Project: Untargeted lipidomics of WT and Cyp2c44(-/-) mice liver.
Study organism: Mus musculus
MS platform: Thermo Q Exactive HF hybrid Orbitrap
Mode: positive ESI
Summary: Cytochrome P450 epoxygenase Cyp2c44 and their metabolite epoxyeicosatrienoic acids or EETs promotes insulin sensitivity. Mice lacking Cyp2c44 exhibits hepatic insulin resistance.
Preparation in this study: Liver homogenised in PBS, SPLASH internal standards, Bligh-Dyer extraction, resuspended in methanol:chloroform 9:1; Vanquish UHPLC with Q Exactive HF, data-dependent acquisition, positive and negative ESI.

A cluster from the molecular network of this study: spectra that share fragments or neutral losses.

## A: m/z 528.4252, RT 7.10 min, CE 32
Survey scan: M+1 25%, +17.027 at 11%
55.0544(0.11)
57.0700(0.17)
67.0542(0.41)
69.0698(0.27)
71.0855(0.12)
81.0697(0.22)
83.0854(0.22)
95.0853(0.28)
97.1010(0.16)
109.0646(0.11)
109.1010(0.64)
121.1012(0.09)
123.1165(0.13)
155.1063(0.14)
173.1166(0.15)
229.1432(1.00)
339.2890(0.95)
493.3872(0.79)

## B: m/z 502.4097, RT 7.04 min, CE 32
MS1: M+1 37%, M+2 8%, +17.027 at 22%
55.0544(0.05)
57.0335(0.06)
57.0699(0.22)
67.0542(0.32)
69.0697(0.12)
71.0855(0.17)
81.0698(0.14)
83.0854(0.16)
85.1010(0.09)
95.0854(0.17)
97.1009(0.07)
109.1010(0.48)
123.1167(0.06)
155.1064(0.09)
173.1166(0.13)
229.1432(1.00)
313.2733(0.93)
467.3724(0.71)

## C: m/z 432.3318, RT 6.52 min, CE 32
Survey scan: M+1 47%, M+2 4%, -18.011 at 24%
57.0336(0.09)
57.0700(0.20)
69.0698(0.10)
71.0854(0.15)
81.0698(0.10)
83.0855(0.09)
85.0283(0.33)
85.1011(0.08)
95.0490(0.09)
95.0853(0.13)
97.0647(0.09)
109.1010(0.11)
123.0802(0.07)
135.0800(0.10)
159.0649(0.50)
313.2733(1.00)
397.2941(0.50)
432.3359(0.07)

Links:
B to A: +26.0155, +C2H2
C to B: +70.0779, +C5H10

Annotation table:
B: Peaks explained: 467.3724 C28H51O5+, 313.2733 C19H37O3+, 229.1432 C12H21O4+, 109.1010 C8H13+. Tentative composition C28H56NO6+.
A: C30H58NO6+; most likely C30H54O6 as [M+NH4]+. No structure assigned. Class: Glycerolipids.
C: Tentative composition C23H46NO6+.
